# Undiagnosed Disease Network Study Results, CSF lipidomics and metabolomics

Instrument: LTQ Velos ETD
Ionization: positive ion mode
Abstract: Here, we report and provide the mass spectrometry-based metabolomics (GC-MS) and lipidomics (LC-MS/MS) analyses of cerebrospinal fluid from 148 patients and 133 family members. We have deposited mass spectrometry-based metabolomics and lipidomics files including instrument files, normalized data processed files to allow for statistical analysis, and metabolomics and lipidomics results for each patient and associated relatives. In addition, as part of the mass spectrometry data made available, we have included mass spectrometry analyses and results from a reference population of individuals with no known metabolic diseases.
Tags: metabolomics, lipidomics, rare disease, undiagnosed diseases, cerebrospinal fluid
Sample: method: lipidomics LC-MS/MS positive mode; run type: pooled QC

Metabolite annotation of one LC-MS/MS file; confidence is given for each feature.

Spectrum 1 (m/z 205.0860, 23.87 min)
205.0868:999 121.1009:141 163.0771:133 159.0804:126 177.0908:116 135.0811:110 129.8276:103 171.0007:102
Ion formula C12H13O3+; adduct and structure open. Estimated probability 1.00.
Peaks: 121.1009 C9H13+ loss of C3O3 | 135.0811 C9H11O+ loss of C3H2O2 | 159.0804 C11H11O+ loss of CH2O2 | 177.0908 C11H13O2+ loss of CO | 205.0868 C12H13O3+ precursor

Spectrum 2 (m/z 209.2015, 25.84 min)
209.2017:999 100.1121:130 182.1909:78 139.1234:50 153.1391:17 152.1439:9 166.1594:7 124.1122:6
Ion C13H25N2+, likely [M+H]+ of C13H24N2; structure open. Estimated probability 0.82.
Peaks: 100.1121 C6H14N+ | 124.1122 C8H14N+ loss of C5H11N | 139.1234 C8H15N2+ loss of C5H10 | 152.1439 C10H18N+ loss of C3H7N | 153.1391 C9H17N2+ loss of C4H8 | 166.1594 C11H20N+ loss of C2H5N | 182.1909 C12H24N+ loss of HCN | 209.2017 C13H25N2+ precursor

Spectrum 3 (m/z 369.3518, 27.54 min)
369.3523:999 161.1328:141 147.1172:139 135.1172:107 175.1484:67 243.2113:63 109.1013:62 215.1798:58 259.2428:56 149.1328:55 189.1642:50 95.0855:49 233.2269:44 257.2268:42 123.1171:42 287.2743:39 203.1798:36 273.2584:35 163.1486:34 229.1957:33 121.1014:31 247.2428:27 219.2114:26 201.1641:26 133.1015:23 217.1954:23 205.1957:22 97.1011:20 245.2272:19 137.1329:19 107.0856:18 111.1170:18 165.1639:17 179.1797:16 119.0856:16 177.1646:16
Ion formula C27H45+; adduct and structure open. Estimated probability 1.00.
Peaks: 95.0855 C7H11+ | 97.1011 C7H13+ | 107.0856 C8H11+ | 109.1013 C8H13+ | 111.1170 C8H15+ | 119.0856 C9H11+ | 121.1014 C9H13+ | 123.1171 C9H15+ | 133.1015 C10H13+ | 135.1172 C10H15+ | 137.1329 C10H17+ | 147.1172 C11H15+ | 149.1328 C11H17+ | 161.1328 C12H17+ | 163.1486 C12H19+ | 165.1639 C12H21+ | 175.1484 C13H19+ | 177.1646 C13H21+ | 179.1797 C13H23+ | 189.1642 C14H21+ | 201.1641 C15H21+ | 203.1798 C15H23+ | 205.1957 C15H25+ | 215.1798 C16H23+ | 217.1954 C16H25+ | 219.2114 C16H27+ | 229.1957 C17H25+ | 233.2269 C17H29+ | 243.2113 C18H27+ | 245.2272 C18H29+ | 247.2428 C18H31+ | 257.2268 C19H29+ | 259.2428 C19H31+ | 273.2584 C20H33+ loss of C7H12 | 287.2743 C21H35+ loss of C6H10 | 369.3523 C27H45+ precursor
